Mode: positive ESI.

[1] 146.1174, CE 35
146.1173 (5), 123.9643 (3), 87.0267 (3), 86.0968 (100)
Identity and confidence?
The ion is C7H16NO2+. Class: Carboxylic acids and derivatives. (p = 1.00). RT 111 s.
Fragment ions: 146.1173 precursor; 86.0968 C5H12N+ (loss of C2H4O2)

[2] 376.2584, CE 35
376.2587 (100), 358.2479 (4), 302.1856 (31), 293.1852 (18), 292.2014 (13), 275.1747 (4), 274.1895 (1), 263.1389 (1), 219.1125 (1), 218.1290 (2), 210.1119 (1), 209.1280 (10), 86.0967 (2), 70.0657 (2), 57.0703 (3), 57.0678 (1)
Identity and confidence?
The ion is C21H34N3O3+. (p = 0.93). RT 111 s.
Fragment ions: 376.2587 precursor; 358.2479 C21H32N3O2+ (loss of H2O); 302.1856 C17H24N3O2+ (loss of C4H10O); 293.1852 C16H25N2O3+ (loss of C5H9N); 292.2014 C16H26N3O2+ (loss of C5H8O); 275.1747 C16H23N2O2+; 219.1125 C12H15N2O2+; 218.1290 C12H16N3O+; 210.1119 C11H16NO3+; 209.1280 C11H17N2O2+; 86.0967 C5H12N+; 70.0657 C4H8N+; 57.0703 C4H9+

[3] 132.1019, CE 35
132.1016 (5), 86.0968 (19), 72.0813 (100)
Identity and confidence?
Ion C6H14NO2+, likely [M+H]+ of C6H13NO2; structure open. Class: Carboxylic acids and derivatives. (p = 0.99). RT 111 s.
Fragment ions: 132.1016 precursor; 86.0968 C5H12N+ (loss of CH2O2); 72.0813 C4H10N+ (loss of C2H4O2)
Candidates for C6H13NO2 [M+H]+, with the chance of each: 46% Valine methyl ester, COC(=O)C(N)C(C)C; 4% beta-Homovaline, CC(C)C(N)CC(=O)O; 50% none of these

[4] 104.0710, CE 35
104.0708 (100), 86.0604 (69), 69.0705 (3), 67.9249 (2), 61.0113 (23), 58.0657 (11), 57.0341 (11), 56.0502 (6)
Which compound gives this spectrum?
Ion C4H10NO2+, likely [M+H]+ of C4H9NO2; structure open. (p = 0.99). RT 122 s.
Fragment ions: 104.0708 precursor; 86.0604 C4H8NO+ (loss of H2O); 58.0657 C3H8N+ (loss of CH2O2); 57.0341 C3H5O+ (loss of CH5NO); 56.0502 C3H6N+ (loss of CH4O2)
Candidates for C4H9NO2 [M+H]+, with the chance of each: 40% 3-aminoisobutanoic acid, CC(CN)C(=O)O; 60% none of these

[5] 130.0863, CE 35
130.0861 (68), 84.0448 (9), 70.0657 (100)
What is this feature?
The ion is C6H12NO2+. (p = 1.00). RT 123 s.
Fragment ions: 130.0861 precursor; 84.0448 C4H6NO+ (loss of C2H6O); 70.0657 C4H8N+ (loss of C2H4O2)

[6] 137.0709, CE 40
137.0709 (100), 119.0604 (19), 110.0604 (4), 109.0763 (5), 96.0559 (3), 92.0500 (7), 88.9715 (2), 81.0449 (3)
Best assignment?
The ion is C7H9N2O+. (p = 1.00). RT 129 s.
Fragment ions: 137.0709 precursor; 119.0604 C7H7N2+ (loss of H2O); 110.0604 C6H8NO+ (loss of HCN); 109.0763 C6H9N2+ (loss of CO); 92.0500 C6H6N+ (loss of CH3NO); 81.0449 C4H5N2+ (loss of C3H4O)

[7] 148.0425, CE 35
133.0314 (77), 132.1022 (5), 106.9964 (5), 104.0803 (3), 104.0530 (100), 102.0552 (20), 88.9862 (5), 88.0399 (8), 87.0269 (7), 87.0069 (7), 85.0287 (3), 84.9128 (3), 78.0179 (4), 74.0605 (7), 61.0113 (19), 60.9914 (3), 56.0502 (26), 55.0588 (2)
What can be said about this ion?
Tentative composition C5H10NO2S+. (p = 0.66). RT 129 s.
Fragment ions: 104.0530 C4H10NS+ (loss of CO2); 102.0552 C4H8NO2+ (loss of CH2S); 88.0399 C3H6NO2+ (loss of C2H4S); 87.0269 C4H7S+ (loss of CH3NO2); 74.0605 C3H8NO+ (loss of C2H2OS); 61.0113 C2H5S+ (loss of C3H5NO2); 56.0502 C3H6N+ (loss of C2H4O2S)

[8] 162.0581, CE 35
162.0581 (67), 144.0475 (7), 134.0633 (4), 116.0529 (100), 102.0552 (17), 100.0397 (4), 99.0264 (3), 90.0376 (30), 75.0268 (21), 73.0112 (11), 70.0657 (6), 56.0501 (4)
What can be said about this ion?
The ion is C6H12NO2S+. (p = 0.99). RT 132 s.
Fragment ions: 162.0581 precursor; 144.0475 C6H10NOS+ (loss of H2O); 134.0633 C5H12NOS+ (loss of CO); 116.0529 C5H10NS+ (loss of CH2O2); 102.0552 C4H8NO2+ (loss of C2H4S); 100.0397 C4H6NO2+ (loss of C2H6S); 90.0376 C3H8NS+ (loss of C3H4O2); 75.0268 C3H7S+ (loss of C3H5NO2); 73.0112 C3H5S+ (loss of C3H7NO2); 70.0657 C4H8N+ (loss of C2H4O2S)
Candidates for C6H11NO2S [M+H]+, with the chance of each: 7% 2-methyl-1,3-thiazinane-4-carboxylic acid, CC1NC(C(=O)O)CCS1; 6% 2-(ethenylamino)-4-sulfanylbutanoic acid, C=CNC(CCS)C(=O)O; 5% O=C1SCCC1NCCO (in silico); 82% none of these

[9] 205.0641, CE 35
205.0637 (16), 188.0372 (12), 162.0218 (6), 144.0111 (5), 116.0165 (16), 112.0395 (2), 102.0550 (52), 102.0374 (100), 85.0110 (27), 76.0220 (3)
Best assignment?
Level 3: related to the [M+H]+ ion of Cys-gly, NC(CS)C(=O)NCC(=O)O, with +C2H2 (+26.0157 Da). So [M+H]+ of C7H12N2O3S. Most simply C2H2 more (two carbons and a double bond), position undetermined. The link is tentative. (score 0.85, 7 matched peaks). RT 135 s.
Fragment ions: 205.0637 precursor; 188.0372 C7H10NO3S+ (loss of NH3); 162.0218 C5H8NO3S+ (loss of C2H5N); 144.0111 C5H6NO2S+ (loss of C2H7NO); 116.0165 C4H6NOS+ (loss of C3H7NO2); 112.0395 C5H6NO2+ (loss of C2H7NOS); 102.0550 C4H8NO2+; 102.0374 C4H8NS+; 85.0110 C4H5S+; 76.0220 C2H6NS+

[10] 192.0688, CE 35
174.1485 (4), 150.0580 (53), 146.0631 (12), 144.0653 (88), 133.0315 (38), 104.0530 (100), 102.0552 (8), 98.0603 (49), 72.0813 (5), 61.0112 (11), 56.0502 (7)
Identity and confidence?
C7H13NO3S, seen as [M+H]+. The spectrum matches N-acetyl-dl-methionine, CSCCC(NC(C)=O)C(=O)O (MSI level 2). The spectrum does not separate it from CCCC(=O)NC(CS)C(=O)O. Class: Organic acids and derivatives > Carboxylic acids and derivatives. RT 138 s.
Fragment ions: 150.0580 C5H12NO2S+ (loss of C2H2O); 146.0631 C6H12NOS+ (loss of CH2O2); 144.0653 C6H10NO3+ (loss of CH4S); 133.0315 C5H9O2S+ (loss of C2H5NO); 104.0530 C4H10NS+ (loss of C3H4O3); 102.0552 C4H8NO2+ (loss of C3H6OS); 98.0603 C5H8NO+ (loss of C2H6O2S); 61.0112 C2H5S+; 56.0502 C3H6N+

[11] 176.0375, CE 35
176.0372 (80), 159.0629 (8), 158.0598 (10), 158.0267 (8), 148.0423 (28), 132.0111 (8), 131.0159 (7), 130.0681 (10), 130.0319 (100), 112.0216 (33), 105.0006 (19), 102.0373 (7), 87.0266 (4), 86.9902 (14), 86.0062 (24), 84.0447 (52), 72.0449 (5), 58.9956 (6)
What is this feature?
The ion is C6H10NO3S+. Class: Carboxylic acids and derivatives. (p = 1.00). RT 141 s.
Fragment ions: 176.0372 precursor; 158.0267 C6H8NO2S+ (loss of H2O); 148.0423 C5H10NO2S+ (loss of CO); 132.0111 C4H6NO2S+ (loss of C2H4O); 131.0159 C5H7O2S+ (loss of CH3NO); 130.0319 C5H8NOS+ (loss of CH2O2); 112.0216 C5H6NS+ (loss of CH2O2 + H2O); 105.0006 C3H5O2S+ (loss of C3H5NO); 102.0373 C4H8NS+ (loss of C2H2O3); 87.0266 C4H7S+ (loss of C2H3NO3); 86.9902 C3H3OS+ (loss of C3H7NO2); 86.0062 C3H4NS+ (loss of C3H6O3); 84.0447 C4H6NO+ (loss of C2H4O2S); 72.0449 C3H6NO+; 58.9956 C2H3S+

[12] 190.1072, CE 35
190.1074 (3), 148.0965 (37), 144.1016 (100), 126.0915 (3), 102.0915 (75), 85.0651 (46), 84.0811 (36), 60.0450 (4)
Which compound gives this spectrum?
The ion is C8H16NO4+. (p = 1.00). RT 144 s.
Fragment ions: 190.1074 precursor; 148.0965 C6H14NO3+ (loss of C2H2O); 144.1016 C7H14NO2+ (loss of CH2O2); 102.0915 C5H12NO+ (loss of C3H4O3); 85.0651 C5H9O+; 84.0811 C5H10N+

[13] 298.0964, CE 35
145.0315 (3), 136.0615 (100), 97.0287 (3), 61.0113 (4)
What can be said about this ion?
Putatively 5'-methylthioadenosine (C11H15N5O3S, [M+H]+): CSCC1OC(n2cnc3c(N)ncnc32)C(O)C1O. Belongs to 5-deoxyribonucleosides. RT 150 s.
Fragment ions: 145.0315 C6H9O2S+; 136.0615 C5H6N5+ protonated adenine; 97.0287 C5H5O2+; 61.0113 C2H5S+

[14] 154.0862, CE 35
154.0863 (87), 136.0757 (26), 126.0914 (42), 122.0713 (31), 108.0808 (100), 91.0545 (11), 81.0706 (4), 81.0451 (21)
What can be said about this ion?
The ion is C8H12NO2+. (p = 1.00). RT 150 s.
Fragment ions: 154.0863 precursor; 136.0757 C8H10NO+ (loss of H2O); 126.0914 C7H12NO+ (loss of CO); 108.0808 C7H10N+ (loss of CH2O2); 91.0545 C7H7+ (loss of CH5NO2); 81.0706 C6H9+ (loss of C2H3NO2)

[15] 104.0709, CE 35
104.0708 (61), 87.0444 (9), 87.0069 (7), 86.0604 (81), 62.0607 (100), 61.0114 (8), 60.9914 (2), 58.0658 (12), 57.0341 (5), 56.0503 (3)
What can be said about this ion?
The ion is C4H10NO2+. (p = 0.92). RT 153 s.
Fragment ions: 104.0708 precursor; 87.0444 C4H7O2+ (loss of NH3); 86.0604 C4H8NO+ (loss of H2O); 62.0607 C2H8NO+ (loss of C2H2O); 58.0658 C3H8N+ (loss of CH2O2); 57.0341 C3H5O+ (loss of CH5NO)
Candidates for C4H9NO2 [M+H]+, with the chance of each: 21% N-(2-Hydroxyethyl)acetamide, CC(=O)NCCO; 79% none of these

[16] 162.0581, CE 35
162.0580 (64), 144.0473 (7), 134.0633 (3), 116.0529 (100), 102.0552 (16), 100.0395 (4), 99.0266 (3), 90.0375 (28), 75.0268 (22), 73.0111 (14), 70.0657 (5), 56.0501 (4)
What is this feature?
The ion is C6H12NO2S+. (p = 0.99). RT 156 s.
Fragment ions: 162.0580 precursor; 144.0473 C6H10NOS+ (loss of H2O); 116.0529 C5H10NS+ (loss of CH2O2); 102.0552 C4H8NO2+ (loss of C2H4S); 100.0395 C4H6NO2+ (loss of C2H6S); 90.0375 C3H8NS+ (loss of C3H4O2); 75.0268 C3H7S+ (loss of C3H5NO2); 73.0111 C3H5S+ (loss of C3H7NO2); 70.0657 C4H8N+ (loss of C2H4O2S); 56.0501 C3H6N+
Candidates for C6H11NO2S [M+H]+, with the chance of each: 7% 2-methyl-1,3-thiazinane-4-carboxylic acid, CC1NC(C(=O)O)CCS1; 6% 2-(ethenylamino)-4-sulfanylbutanoic acid, C=CNC(CCS)C(=O)O; 5% O=C1SCCC1NCCO (in silico); 82% none of these

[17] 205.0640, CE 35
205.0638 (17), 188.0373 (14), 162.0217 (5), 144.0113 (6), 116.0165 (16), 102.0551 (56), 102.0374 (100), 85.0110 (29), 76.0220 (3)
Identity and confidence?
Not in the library, but it fragments like Cys-gly (NC(CS)C(=O)NCC(=O)O) offset by +26.0157 = +C2H2. So [M+H]+ of C7H12N2O3S. Most simply C2H2 more (two carbons and a double bond), position undetermined. Treat the relationship as a lead only. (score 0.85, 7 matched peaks). RT 159 s.
Fragment ions: 205.0638 precursor; 188.0373 C7H10NO3S+ (loss of NH3); 162.0217 C5H8NO3S+ (loss of C2H5N); 144.0113 C5H6NO2S+ (loss of C2H7NO); 116.0165 C4H6NOS+ (loss of C3H7NO2); 102.0551 C4H8NO2+; 102.0374 C4H8NS+; 85.0110 C4H5S+; 76.0220 C2H6NS+

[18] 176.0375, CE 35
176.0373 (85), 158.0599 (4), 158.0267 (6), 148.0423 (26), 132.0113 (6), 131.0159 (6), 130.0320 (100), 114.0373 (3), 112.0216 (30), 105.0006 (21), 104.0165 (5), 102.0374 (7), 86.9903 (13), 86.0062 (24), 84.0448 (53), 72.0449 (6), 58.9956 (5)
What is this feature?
The ion is C6H10NO3S+. Class: Carboxylic acids and derivatives. (p = 1.00). RT 165 s.
Fragment ions: 176.0373 precursor; 158.0267 C6H8NO2S+ (loss of H2O); 148.0423 C5H10NO2S+ (loss of CO); 132.0113 C4H6NO2S+ (loss of C2H4O); 131.0159 C5H7O2S+ (loss of CH3NO); 130.0320 C5H8NOS+ (loss of CH2O2); 112.0216 C5H6NS+ (loss of CH2O2 + H2O); 105.0006 C3H5O2S+ (loss of C3H5NO); 104.0165 C3H6NOS+ (loss of C3H4O2); 102.0374 C4H8NS+ (loss of C2H2O3); 86.9903 C3H3OS+ (loss of C3H7NO2); 86.0062 C3H4NS+ (loss of C3H6O3); 84.0448 C4H6NO+ (loss of C2H4O2S); 72.0449 C3H6NO+; 58.9956 C2H3S+

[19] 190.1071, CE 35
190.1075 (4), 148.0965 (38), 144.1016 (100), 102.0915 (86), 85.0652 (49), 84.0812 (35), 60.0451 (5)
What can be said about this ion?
The ion is C8H16NO4+. (p = 1.00). RT 167 s.
Fragment ions: 190.1075 precursor; 148.0965 C6H14NO3+ (loss of C2H2O); 144.1016 C7H14NO2+ (loss of CH2O2); 102.0915 C5H12NO+ (loss of C3H4O3); 85.0652 C5H9O+; 84.0812 C5H10N+; 60.0451 C2H6NO+

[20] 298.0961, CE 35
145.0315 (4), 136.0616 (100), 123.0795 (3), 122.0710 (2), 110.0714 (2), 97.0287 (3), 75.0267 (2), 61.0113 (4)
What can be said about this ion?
5'-methylthioadenosine, C11H15N5O3S, [M+H]+, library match (level 2). SMILES CSCC1OC(n2cnc3c(N)ncnc32)C(O)C1O. (Nucleosides, nucleotides, and analogues > 5-deoxyribonucleosides). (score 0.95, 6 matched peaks). RT 173 s.
Fragment ions: 145.0315 C6H9O2S+; 136.0616 C5H6N5+ protonated adenine; 97.0287 C5H5O2+; 75.0267 C3H7S+; 61.0113 C2H5S+

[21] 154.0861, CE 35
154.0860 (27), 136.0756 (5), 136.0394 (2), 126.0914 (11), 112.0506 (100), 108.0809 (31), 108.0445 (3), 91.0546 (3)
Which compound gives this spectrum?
The ion is C8H12NO2+. (p = 0.94). RT 173 s.
Fragment ions: 154.0860 precursor; 136.0756 C8H10NO+ (loss of H2O); 126.0914 C7H12NO+ (loss of CO); 108.0809 C7H10N+ (loss of CH2O2)

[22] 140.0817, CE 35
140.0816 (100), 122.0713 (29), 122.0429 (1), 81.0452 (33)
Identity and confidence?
Ion C6H10N3O+, likely [M+H]+ of C6H9N3O; structure open. (p = 0.97). RT 173 s.
Fragment ions: 140.0816 precursor; 122.0713 C6H8N3+ (loss of H2O); 81.0452 C4H5N2+ (loss of C2H5NO)
Candidates for C6H9N3O [M+H]+, with the chance of each: 18% 4-Amino-5-hydroxymethyl-2-methylpyrimidine, Cc1ncc(CO)c(=N)[nH]1; 3% histidinal, NC(C=O)Cc1c[nH]cn1; 79% none of these

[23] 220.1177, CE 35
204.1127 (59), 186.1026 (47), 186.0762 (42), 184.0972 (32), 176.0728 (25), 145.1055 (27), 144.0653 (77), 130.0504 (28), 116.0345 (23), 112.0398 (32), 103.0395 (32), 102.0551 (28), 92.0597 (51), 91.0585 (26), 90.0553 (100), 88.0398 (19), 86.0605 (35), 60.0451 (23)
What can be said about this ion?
The ion is C9H18NO5+. (p = 0.97). RT 179 s.
Fragment ions: 186.0762 C8H12NO4+ (loss of CH6O); 184.0972 C9H14NO3+ (loss of 2 H2O); 144.0653 C6H10NO3+ (loss of C3H8O2); 130.0504 C5H8NO3+ (loss of C4H10O2); 116.0345 C4H6NO3+; 112.0398 C5H6NO2+; 103.0395 C4H7O3+; 102.0551 C4H8NO2+; 90.0553 C3H8NO2+; 88.0398 C3H6NO2+; 86.0605 C4H8NO+; 60.0451 C2H6NO+
Candidates for C9H17NO5 [M+H]+, with the chance of each: 30% pantothenic acid, CC(C)(CO)C(O)C(=O)NCCC(=O)O; 70% none of these

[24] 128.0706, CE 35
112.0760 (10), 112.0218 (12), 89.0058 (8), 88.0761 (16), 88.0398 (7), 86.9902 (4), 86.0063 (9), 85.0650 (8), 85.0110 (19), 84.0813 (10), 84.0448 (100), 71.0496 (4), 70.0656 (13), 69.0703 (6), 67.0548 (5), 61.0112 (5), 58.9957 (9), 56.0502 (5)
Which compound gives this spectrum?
The ion is C6H10NO2+. (p = 0.99). RT 185 s.
Fragment ions: 88.0398 C3H6NO2+ (loss of C3H4); 85.0650 C5H9O+ (loss of HNCO); 84.0813 C5H10N+ (loss of CO2); 84.0448 C4H6NO+ (loss of C2H4O); 71.0496 C4H7O+ (loss of C2H3NO); 70.0656 C4H8N+ (loss of C2H2O2); 69.0703 C5H9+ (loss of CHNO2); 67.0548 C5H7+ (loss of CH3NO2); 56.0502 C3H6N+ (loss of C3H4O2)

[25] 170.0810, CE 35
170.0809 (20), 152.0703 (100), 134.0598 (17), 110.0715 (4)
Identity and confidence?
Best structure, with high confidence: pyridoxine, Cc1ncc(CO)c(CO)c1O (C8H11NO3, [M+H]+). Class: Pyridines and derivatives. (p = 0.90). RT 188 s.
Fragment ions: 170.0809 precursor; 152.0703 C8H10NO2+ (loss of H2O); 134.0598 C8H8NO+ (loss of 2 H2O)
Candidates for C8H11NO3 [M+H]+, with the chance of each: 90% pyridoxine, Cc1ncc(CO)c(CO)c1O; 10% none of these

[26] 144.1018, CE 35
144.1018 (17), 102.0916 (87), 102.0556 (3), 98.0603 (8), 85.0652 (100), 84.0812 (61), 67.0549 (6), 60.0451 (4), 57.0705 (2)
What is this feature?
The ion is C7H14NO2+. (p = 0.99). RT 188 s.
Fragment ions: 144.1018 precursor; 102.0916 C5H12NO+ (loss of C2H2O); 98.0603 C5H8NO+ (loss of C2H6O); 85.0652 C5H9O+ (loss of C2H5NO); 84.0812 C5H10N+ (loss of C2H4O2); 67.0549 C5H7+ (loss of C2H7NO2)

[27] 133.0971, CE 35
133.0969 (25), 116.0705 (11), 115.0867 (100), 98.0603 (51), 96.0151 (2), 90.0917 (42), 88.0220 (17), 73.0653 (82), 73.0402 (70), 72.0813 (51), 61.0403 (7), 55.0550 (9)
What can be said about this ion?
Ion C5H13N2O2+, likely [M+H]+ of C5H12N2O2; structure open. Class: Carboximidic acids and derivatives. (p = 0.98). RT 190 s.
Fragment ions: 133.0969 precursor; 116.0705 C5H10NO2+ (loss of NH3); 115.0867 C5H11N2O+ (loss of H2O); 98.0603 C5H8NO+ (loss of H2O + NH3); 90.0917 C4H12NO+ (loss of HNCO); 73.0653 C4H9O+ (loss of CH4N2O); 73.0402 C2H5N2O+ (loss of C3H8O); 72.0813 C4H10N+ (loss of CH3NO2); 55.0550 C4H7+ (loss of CH6N2O2)
Candidates for C5H12N2O2 [M+H]+, with the chance of each: 19% 4-hydroxybutylurea, NC(=O)NCCCCO (in silico); 81% none of these

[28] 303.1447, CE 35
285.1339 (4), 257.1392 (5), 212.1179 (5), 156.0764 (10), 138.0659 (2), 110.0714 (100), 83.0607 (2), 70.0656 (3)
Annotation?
Ion C15H19N4O3+, likely [M+H]+ of C15H18N4O3; structure open. Class: Carboxylic acids and derivatives. (p = 1.00). RT 194 s.
Fragment ions: 257.1392 C14H17N4O+ (loss of CH2O2); 212.1179 C13H14N3+ (loss of C2H5NO3); 156.0764 C6H10N3O2+; 110.0714 C5H8N3+
Candidates for C15H18N4O3 [M+H]+, with the chance of each: 19% Histidinyl-Phenylalanine, NC(Cc1cnc[nH]1)C(=O)NC(Cc1ccccc1)C(=O)O; 4% Phe-his, NC(Cc1ccccc1)C(=O)NC(Cc1cnc[nH]1)C(=O)O; 77% none of these

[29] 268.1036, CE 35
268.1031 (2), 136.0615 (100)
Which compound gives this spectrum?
The ion is C10H14N5O4+. (p = 1.00). RT 202 s.
Fragment ions: 268.1031 precursor; 136.0615 C5H6N5+
Candidates for C10H13N5O4 [M+H]+, with the chance of each: 27% Adenosine, Nc1ncnc2c1ncn2C1OC(CO)C(O)C1O; 4% 2-(hydroxymethyl)-5-(2-imino-1H-purin-9-yl)oxolane-3,4-diol, N=c1nc2c(c[nH]1)ncn2C1OC(CO)C(O)C1O; 69% none of these

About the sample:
Species: Saccharomyces cerevisiae
Acquired on: Thermo Q Exactive Orbitrap
Sample: medium: yeast Synthetic Complete Medium; genotype: wild type; material: yeast cells; extract: 80% methanol
Study: A pathogenic role for histone H3 copper reductase activity in a yeast model of Friedreich’s Ataxia
